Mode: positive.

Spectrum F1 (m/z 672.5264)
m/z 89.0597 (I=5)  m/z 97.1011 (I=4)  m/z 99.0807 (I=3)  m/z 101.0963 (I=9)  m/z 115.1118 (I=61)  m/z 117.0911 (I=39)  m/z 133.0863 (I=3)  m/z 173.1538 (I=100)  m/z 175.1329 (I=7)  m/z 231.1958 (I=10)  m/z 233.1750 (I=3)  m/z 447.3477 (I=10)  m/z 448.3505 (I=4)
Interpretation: Likely formula C34H70O11 ([M+NH4]+, ion C34H74NO11+). Confidence 0.95. Retention time: 10.9 min.
Ranked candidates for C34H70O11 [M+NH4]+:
  CCCCOC(C)COC(C)COC(C)COC(C)COC(C)COC(C)COC(C)COC(C)COC(C)COC(C)CO 0.15
  CCCCOCC(C)OCC(C)OCC(C)OCC(C)OCC(C)OCC(C)OCC(C)OCC(C)OCC(C)OCC(C)O (in silico) 0.12
  none of these 0.73

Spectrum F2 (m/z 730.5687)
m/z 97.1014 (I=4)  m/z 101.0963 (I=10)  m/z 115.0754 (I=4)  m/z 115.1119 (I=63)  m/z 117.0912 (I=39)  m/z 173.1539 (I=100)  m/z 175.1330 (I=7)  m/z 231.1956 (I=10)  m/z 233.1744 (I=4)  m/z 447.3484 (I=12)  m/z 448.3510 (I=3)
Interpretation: Likely formula C37H76O12 ([M+NH4]+, ion C37H80NO12+). Class: Organooxygen compounds. Confidence 0.91. Retention time: 11.1 min.
Ranked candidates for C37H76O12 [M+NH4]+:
  CCCCOCC(C)OCC(C)OCC(C)OCC(C)OCC(C)OCC(C)OCC(C)OCC(C)OCC(C)OCC(C)OCC(C)O 0.38
  CCCCOC(C)COC(C)COC(C)COC(C)COC(C)COC(C)COC(C)COC(C)COC(C)COC(C)COC(C)CO 0.13
  CCCCOCCCOCCCOCCCOCCCOCCCOCCCOCCCOCCCOCCCOCCCOCCCO 0.03
  none of these 0.46

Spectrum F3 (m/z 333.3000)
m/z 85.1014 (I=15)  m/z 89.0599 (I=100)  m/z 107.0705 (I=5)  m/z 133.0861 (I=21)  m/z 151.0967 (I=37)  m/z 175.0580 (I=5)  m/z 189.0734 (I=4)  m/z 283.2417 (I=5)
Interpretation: Ion formula C19H41O4+; adduct and structure open. Class: Organooxygen compounds. Confidence 1.00. Retention time: 11.1 min.

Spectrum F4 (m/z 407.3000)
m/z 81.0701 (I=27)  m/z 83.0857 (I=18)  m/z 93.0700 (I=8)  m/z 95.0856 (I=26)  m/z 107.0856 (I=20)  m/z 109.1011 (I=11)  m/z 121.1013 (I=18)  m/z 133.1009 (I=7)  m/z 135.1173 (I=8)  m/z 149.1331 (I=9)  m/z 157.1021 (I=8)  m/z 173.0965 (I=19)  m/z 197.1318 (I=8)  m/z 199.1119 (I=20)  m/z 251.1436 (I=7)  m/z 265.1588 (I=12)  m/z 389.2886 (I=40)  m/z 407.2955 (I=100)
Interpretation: Assigned ions: 389.2886 C21H41O6+, 199.1119 C14H15O+, 173.0965 C12H13O+, 107.0856 C8H11+, 95.0856 C7H11+, 81.0701 C6H9+. Best formula C21H42O7 as [M+H]+; not identified further. Retention time: 11.2 min.

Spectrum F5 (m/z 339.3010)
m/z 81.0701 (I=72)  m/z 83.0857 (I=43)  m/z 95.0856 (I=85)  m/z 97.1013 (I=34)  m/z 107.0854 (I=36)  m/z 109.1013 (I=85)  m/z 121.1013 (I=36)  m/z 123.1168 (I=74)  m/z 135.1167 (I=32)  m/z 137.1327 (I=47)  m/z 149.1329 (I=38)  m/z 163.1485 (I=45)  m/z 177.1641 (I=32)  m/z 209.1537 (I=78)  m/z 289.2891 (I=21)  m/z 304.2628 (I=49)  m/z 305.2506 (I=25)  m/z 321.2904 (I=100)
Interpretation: Likely formula C20H38N2O2 ([M+H]+, ion C20H39N2O2+). Confidence 0.88. Retention time: 11.2 min.

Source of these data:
Organism listed for the study: Coral reef
Preparation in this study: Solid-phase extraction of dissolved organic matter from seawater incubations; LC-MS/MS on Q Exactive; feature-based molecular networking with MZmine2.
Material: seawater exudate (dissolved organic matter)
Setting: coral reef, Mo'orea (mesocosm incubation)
Study: IIN - Coral Reef Metabolites Moorea
MassIVE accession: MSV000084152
